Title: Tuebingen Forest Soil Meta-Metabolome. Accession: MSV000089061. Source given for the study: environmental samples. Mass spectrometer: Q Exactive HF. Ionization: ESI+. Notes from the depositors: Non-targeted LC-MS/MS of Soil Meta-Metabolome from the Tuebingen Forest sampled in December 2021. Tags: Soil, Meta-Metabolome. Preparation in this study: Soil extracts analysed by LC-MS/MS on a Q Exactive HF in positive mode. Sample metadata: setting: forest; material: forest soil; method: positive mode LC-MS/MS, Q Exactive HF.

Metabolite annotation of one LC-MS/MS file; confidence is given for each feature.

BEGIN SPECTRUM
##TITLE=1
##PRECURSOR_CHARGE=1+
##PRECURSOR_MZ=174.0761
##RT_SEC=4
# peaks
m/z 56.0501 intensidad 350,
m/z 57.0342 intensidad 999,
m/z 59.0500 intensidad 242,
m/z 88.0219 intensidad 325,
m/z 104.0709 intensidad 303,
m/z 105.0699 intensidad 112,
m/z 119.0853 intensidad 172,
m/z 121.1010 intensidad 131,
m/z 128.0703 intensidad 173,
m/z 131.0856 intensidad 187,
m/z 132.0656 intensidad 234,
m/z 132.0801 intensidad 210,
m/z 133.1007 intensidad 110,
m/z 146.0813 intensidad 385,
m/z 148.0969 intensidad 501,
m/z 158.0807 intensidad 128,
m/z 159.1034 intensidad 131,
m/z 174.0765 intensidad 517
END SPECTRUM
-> The ion is C7H12NO4+. (p = 0.98).
Chance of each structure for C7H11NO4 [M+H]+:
  12% 2-(2-oxobutanoylamino)propanoic acid, CCC(=O)C(=O)NC(C)C(=O)O
  88% other

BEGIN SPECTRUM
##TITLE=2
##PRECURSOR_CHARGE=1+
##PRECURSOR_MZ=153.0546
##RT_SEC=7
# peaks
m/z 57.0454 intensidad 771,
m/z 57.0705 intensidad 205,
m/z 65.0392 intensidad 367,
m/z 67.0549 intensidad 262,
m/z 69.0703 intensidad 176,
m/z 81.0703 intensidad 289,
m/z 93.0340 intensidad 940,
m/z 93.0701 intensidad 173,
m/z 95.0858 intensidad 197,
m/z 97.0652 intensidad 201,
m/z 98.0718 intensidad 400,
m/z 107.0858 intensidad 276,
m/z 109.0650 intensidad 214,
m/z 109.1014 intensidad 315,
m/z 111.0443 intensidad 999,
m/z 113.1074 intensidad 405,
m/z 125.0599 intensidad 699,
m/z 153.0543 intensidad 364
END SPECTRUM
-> The ion is C8H9O3+. (p = 1.00)

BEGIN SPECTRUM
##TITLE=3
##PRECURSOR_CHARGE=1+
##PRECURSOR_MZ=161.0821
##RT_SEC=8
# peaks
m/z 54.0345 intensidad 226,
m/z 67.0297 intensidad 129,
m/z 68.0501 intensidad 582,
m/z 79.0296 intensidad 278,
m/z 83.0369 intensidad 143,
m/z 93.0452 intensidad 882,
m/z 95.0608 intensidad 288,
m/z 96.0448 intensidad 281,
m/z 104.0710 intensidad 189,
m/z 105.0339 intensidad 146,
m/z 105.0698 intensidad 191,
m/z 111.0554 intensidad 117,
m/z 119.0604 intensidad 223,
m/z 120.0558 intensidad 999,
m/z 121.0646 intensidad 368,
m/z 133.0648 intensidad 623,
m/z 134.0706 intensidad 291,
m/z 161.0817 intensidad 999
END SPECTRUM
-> The ion is C8H9N4+. (p = 0.96)

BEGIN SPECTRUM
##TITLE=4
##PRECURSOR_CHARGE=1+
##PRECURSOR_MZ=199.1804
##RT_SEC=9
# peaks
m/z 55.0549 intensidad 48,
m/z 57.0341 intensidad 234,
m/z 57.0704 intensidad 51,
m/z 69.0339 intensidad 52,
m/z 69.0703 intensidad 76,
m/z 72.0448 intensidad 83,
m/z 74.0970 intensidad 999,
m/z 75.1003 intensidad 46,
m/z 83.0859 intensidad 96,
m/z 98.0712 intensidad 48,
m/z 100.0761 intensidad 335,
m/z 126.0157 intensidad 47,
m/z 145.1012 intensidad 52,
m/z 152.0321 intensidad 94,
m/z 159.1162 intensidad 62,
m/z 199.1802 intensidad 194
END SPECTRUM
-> Ion C11H23N2O+, likely [M+H]+ of C11H22N2O; structure open. (p = 0.98).
Chance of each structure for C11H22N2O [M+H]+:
  20% 3-cyclohexyl-1,1-diethylurea, CCN(CC)C(=O)NC1CCCCC1
  80% other

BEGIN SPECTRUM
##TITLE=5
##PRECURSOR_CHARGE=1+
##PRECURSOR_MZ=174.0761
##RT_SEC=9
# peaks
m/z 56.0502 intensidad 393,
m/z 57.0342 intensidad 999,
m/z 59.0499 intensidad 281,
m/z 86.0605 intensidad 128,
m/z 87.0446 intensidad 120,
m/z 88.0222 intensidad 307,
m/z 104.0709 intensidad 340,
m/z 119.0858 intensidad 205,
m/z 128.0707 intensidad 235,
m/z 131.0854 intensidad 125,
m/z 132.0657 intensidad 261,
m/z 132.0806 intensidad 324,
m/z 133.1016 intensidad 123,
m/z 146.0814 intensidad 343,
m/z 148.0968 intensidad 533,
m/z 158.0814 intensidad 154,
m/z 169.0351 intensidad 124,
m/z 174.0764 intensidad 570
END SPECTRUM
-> The ion is C7H12NO4+. (p = 0.98).
Chance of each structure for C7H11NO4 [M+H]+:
  12% 2-(2-oxobutanoylamino)propanoic acid, CCC(=O)C(=O)NC(C)C(=O)O
  88% other

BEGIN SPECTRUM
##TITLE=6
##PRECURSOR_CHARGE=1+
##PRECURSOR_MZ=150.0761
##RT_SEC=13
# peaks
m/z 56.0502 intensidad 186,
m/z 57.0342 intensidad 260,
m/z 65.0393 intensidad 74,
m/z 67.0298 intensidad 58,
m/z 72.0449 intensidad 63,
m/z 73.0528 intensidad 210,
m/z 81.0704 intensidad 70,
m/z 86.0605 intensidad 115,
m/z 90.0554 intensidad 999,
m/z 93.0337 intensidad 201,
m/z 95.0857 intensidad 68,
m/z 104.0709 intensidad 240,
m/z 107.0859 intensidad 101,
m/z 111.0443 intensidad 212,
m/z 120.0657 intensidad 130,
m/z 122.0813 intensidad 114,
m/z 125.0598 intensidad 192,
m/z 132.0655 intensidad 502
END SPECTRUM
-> The ion is C5H12NO4+. (p = 0.99)

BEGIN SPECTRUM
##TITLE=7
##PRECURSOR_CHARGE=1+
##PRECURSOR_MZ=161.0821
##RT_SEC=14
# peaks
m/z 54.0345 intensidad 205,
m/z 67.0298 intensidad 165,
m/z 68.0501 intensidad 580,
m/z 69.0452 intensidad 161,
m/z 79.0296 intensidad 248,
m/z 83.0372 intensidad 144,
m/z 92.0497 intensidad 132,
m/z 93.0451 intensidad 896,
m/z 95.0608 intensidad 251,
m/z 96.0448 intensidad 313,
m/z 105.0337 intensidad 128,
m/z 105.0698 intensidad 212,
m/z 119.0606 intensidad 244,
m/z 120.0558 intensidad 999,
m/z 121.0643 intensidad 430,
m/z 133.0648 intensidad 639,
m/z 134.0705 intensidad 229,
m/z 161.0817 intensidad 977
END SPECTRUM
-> The ion is C8H9N4+. (p = 1.00)

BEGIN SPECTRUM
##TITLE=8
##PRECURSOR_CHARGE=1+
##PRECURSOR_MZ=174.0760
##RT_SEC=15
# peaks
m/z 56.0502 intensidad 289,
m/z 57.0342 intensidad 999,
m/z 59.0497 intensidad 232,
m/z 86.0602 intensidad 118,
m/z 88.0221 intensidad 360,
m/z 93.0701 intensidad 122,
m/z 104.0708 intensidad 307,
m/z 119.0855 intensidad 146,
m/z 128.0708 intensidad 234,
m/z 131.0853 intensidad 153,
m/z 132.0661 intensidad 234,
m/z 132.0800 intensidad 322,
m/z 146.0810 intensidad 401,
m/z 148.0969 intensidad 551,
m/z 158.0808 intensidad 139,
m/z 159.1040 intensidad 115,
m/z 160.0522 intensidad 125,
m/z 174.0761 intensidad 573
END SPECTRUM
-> The ion is C7H12NO4+. (p = 0.98).
Chance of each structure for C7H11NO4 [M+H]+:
  12% 2-(2-oxobutanoylamino)propanoic acid, CCC(=O)C(=O)NC(C)C(=O)O
  88% other

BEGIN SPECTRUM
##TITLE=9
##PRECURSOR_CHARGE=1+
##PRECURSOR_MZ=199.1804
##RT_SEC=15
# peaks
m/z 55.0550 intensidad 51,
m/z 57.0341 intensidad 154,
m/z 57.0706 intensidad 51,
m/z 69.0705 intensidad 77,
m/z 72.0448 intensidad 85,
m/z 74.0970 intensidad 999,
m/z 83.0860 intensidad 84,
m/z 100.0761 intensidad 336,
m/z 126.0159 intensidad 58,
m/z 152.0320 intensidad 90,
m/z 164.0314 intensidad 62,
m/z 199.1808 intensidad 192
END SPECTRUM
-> Ion C11H23N2O+, likely [M+H]+ of C11H22N2O; structure open. (p = 0.98).
Chance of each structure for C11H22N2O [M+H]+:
  20% 3-cyclohexyl-1,1-diethylurea, CCN(CC)C(=O)NC1CCCCC1
  80% other

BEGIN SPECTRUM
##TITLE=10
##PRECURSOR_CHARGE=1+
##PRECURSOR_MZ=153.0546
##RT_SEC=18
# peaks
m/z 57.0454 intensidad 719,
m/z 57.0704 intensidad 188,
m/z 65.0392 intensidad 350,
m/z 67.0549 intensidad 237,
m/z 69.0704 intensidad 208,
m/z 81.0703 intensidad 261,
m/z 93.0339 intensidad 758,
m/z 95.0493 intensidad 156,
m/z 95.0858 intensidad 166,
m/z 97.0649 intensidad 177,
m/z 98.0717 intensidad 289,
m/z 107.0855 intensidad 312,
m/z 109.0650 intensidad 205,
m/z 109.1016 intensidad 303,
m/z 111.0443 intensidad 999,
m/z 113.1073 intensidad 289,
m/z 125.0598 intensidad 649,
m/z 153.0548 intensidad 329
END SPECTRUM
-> The ion is C8H9O3+. (p = 1.00)

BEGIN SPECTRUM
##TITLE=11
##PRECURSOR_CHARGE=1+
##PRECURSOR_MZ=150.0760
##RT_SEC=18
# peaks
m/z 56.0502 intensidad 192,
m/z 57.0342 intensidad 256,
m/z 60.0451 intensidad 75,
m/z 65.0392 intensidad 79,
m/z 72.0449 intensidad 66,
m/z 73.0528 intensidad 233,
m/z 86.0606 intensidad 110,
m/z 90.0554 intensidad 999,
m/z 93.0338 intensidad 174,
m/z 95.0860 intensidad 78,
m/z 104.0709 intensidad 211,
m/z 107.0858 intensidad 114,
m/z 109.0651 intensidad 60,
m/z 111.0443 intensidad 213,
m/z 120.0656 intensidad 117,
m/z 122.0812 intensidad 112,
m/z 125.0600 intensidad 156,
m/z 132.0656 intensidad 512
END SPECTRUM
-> The ion is C5H12NO4+. (p = 0.99)

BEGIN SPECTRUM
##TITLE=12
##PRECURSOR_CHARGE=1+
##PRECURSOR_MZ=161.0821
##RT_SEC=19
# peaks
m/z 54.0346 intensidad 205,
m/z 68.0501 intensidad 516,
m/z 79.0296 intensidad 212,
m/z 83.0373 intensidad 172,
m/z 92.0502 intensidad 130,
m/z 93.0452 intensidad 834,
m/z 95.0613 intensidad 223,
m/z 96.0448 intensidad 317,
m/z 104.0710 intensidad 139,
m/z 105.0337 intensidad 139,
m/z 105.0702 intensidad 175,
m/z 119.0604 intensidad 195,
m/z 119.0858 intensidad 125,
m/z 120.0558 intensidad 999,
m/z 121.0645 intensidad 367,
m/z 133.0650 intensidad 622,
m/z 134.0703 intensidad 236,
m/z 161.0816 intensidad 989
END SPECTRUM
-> The ion is C8H9N4+. (p = 1.00)

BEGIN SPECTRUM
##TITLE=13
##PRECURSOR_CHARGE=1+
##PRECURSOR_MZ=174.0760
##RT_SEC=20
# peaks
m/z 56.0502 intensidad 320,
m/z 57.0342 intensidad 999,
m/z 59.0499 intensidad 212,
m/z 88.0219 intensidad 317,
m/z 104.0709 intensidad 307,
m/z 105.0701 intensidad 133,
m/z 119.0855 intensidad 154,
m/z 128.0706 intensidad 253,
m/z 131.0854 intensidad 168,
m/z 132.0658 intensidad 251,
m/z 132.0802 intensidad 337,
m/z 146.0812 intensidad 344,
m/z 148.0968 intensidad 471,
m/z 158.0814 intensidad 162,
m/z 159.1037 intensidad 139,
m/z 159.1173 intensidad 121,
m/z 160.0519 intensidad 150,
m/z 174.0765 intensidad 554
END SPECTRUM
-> The ion is C7H12NO4+. (p = 0.98).
Chance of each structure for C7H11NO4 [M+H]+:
  12% 2-(2-oxobutanoylamino)propanoic acid, CCC(=O)C(=O)NC(C)C(=O)O
  88% other

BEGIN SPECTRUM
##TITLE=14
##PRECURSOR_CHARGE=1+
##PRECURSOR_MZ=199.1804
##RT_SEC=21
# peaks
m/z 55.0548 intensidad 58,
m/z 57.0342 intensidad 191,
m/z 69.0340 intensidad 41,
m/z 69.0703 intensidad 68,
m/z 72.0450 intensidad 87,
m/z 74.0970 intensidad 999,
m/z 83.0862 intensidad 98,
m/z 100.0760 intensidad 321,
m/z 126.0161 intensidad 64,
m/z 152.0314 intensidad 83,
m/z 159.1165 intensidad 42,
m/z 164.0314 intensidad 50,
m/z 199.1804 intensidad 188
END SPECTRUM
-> Ion C11H23N2O+, likely [M+H]+ of C11H22N2O; structure open. Class: Organic carbonic acids and derivatives. (p = 0.98).
Chance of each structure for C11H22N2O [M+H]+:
  20% 3-cyclohexyl-1,1-diethylurea, CCN(CC)C(=O)NC1CCCCC1
  80% other

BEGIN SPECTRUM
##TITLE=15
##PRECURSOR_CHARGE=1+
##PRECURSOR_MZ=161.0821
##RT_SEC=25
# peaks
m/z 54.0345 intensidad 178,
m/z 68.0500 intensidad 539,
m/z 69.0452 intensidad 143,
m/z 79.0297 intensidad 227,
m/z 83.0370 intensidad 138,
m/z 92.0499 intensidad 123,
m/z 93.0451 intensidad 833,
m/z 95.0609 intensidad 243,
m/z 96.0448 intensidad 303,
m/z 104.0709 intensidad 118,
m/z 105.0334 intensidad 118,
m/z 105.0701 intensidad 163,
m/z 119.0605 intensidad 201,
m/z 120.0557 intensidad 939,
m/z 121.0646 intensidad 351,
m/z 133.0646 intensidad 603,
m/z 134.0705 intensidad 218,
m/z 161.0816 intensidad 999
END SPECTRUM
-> The ion is C8H9N4+. (p = 1.00)

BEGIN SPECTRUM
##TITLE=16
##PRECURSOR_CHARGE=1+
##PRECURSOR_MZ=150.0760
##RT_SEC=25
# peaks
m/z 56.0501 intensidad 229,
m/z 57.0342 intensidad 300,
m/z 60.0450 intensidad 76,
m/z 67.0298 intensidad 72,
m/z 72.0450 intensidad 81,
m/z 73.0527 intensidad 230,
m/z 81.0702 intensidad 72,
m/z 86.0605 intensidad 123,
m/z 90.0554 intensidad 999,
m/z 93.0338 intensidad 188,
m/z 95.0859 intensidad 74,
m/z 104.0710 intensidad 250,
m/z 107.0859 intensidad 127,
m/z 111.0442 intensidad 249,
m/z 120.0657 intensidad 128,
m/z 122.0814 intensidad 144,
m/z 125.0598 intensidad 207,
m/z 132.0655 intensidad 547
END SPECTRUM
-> The ion is C5H12NO4+. (p = 0.99)

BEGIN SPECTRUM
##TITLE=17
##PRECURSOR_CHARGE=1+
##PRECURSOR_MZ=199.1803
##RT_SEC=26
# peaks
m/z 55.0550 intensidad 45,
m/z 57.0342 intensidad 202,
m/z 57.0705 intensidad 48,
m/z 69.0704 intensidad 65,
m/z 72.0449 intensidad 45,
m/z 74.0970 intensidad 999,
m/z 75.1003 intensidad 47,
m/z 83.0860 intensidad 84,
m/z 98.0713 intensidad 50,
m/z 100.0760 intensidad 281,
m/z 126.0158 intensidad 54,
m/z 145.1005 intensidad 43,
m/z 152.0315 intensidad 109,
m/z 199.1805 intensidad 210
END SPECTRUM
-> Ion C11H23N2O+, likely [M+H]+ of C11H22N2O; structure open. Class: Organic carbonic acids and derivatives. (p = 0.98).
Chance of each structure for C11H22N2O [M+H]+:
  20% 3-cyclohexyl-1,1-diethylurea, CCN(CC)C(=O)NC1CCCCC1
  80% other

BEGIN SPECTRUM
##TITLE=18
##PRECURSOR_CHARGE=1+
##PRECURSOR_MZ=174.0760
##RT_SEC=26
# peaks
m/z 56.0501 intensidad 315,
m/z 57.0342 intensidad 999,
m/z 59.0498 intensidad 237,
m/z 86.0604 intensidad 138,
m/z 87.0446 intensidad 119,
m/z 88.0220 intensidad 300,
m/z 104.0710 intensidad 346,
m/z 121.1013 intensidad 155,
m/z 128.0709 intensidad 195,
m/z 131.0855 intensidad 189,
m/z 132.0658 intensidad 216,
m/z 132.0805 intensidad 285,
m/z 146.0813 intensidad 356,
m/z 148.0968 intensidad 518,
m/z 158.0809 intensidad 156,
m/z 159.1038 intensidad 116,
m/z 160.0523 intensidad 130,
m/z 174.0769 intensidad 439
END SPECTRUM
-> The ion is C7H12NO4+. (p = 0.98).
Chance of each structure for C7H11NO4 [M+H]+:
  12% 2-(2-oxobutanoylamino)propanoic acid, CCC(=O)C(=O)NC(C)C(=O)O
  88% other

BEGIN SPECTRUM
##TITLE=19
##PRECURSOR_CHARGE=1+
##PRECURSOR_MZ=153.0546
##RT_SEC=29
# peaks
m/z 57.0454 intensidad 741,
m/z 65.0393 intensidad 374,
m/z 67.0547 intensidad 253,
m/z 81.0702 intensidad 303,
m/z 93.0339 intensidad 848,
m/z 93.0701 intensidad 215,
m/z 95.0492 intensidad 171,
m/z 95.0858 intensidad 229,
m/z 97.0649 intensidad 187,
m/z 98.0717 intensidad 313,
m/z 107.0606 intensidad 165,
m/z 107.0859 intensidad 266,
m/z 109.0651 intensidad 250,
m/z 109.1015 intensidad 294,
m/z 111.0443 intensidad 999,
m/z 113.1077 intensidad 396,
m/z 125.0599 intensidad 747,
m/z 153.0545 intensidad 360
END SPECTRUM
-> The ion is C8H9O3+. (p = 1.00)

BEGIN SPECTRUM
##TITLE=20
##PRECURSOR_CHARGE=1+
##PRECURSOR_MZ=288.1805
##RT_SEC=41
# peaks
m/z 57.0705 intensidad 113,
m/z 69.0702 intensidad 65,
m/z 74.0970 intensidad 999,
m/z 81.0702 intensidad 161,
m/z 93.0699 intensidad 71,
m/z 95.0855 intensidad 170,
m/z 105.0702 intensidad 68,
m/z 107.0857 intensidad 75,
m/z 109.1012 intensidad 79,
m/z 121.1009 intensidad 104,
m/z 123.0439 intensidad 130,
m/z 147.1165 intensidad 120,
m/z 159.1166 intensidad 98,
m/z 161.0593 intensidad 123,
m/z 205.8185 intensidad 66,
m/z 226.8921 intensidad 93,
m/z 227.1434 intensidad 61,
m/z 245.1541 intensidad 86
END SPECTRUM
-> The ion is C14H26NO5+. (p = 0.99)

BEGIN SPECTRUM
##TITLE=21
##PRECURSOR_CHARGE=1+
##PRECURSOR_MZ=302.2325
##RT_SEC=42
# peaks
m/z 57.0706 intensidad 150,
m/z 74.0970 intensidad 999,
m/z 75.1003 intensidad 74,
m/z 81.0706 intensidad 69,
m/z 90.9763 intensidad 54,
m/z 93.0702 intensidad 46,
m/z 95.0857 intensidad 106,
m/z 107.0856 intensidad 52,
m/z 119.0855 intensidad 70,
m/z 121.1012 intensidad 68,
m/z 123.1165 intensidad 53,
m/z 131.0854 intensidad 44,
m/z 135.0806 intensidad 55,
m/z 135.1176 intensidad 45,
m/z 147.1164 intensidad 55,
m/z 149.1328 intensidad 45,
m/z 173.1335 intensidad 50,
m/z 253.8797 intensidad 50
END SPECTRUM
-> The ion is C16H32NO4+. (p = 0.97)

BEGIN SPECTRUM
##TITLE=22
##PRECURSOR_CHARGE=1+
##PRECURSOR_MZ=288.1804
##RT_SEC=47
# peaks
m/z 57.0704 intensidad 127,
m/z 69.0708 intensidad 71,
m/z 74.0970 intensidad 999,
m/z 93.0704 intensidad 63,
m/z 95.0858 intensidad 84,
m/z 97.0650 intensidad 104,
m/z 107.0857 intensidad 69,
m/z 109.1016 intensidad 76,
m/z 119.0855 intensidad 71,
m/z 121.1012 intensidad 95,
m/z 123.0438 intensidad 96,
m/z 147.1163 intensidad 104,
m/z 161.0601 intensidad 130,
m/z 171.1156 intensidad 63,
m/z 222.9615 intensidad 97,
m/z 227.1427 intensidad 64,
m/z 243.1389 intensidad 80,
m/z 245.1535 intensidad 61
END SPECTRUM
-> The ion is C14H26NO5+. (p = 0.99)

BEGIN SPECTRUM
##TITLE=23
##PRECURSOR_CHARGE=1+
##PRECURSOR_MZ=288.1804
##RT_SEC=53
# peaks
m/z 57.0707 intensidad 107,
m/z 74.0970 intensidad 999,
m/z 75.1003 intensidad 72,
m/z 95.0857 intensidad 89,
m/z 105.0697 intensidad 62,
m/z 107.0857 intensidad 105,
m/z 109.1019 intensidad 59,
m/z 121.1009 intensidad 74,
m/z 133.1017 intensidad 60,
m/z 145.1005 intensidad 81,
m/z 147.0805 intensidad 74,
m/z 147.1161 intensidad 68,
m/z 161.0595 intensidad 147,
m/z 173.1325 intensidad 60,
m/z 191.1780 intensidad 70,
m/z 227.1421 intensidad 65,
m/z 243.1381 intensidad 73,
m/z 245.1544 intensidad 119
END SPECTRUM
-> The ion is C14H26NO5+. (p = 0.99)

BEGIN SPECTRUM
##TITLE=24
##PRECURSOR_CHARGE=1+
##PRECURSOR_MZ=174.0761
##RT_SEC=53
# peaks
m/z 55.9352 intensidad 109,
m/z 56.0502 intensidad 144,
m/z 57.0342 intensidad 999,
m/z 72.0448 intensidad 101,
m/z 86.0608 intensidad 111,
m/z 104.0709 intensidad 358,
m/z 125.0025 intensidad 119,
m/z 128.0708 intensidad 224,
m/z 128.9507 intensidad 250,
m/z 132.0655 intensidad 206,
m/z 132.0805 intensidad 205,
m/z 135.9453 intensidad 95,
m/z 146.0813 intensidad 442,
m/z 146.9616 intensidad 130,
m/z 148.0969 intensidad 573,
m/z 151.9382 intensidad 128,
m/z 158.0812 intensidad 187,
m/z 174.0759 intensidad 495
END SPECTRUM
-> The ion is C7H12NO4+. (p = 0.98)

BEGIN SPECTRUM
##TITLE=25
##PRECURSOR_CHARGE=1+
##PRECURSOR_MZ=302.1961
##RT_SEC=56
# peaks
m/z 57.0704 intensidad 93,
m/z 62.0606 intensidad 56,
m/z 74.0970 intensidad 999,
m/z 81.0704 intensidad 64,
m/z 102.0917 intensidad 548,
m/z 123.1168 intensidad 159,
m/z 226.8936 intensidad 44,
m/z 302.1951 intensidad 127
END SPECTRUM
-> The ion is C15H28NO5+. (p = 0.98)

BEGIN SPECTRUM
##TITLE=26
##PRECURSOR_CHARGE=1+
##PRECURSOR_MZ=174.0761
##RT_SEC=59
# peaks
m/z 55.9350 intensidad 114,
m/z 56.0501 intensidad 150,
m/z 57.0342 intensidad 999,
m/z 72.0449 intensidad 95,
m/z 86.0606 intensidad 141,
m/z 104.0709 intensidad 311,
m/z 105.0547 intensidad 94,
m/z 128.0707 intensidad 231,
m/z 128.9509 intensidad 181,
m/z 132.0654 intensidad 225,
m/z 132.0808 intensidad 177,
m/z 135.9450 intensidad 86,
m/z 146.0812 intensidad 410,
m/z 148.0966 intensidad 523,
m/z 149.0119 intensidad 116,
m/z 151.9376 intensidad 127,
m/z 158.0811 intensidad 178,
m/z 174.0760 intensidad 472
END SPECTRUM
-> The ion is C7H12NO4+. (p = 0.98)

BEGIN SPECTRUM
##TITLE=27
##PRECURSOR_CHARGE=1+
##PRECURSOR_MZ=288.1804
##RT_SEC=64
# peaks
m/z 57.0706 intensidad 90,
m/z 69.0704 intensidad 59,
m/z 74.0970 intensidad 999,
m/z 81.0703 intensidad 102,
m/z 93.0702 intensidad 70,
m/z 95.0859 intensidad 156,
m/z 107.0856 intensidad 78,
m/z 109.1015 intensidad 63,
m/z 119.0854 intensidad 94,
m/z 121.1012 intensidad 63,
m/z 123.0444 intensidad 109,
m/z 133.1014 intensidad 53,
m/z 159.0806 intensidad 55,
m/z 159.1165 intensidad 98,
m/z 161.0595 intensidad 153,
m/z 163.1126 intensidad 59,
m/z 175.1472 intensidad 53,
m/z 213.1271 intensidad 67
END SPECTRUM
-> The ion is C14H26NO5+. (p = 0.99)

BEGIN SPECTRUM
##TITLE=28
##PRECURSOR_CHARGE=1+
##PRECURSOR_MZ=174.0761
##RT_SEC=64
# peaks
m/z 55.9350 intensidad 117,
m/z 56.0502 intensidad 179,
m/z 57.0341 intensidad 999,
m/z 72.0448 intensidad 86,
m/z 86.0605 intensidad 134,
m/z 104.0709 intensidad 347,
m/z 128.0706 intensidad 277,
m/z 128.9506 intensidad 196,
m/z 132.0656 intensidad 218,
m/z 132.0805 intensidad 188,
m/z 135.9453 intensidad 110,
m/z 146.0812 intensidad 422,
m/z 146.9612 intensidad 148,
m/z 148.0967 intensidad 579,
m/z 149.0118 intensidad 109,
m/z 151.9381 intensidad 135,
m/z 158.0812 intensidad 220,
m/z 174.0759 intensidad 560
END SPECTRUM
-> The ion is C7H12NO4+. (p = 0.98)

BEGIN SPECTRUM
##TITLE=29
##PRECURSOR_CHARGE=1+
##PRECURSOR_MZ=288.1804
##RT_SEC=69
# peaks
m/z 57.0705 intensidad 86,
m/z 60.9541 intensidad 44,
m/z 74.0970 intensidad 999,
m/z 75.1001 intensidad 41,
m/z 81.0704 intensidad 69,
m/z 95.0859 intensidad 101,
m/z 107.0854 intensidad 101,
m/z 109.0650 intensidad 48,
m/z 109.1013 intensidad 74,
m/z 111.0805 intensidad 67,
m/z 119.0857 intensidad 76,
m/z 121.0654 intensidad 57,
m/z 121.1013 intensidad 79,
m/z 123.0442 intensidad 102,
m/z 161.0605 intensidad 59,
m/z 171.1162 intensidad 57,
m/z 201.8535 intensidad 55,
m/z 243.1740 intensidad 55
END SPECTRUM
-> The ion is C14H26NO5+. (p = 0.99)
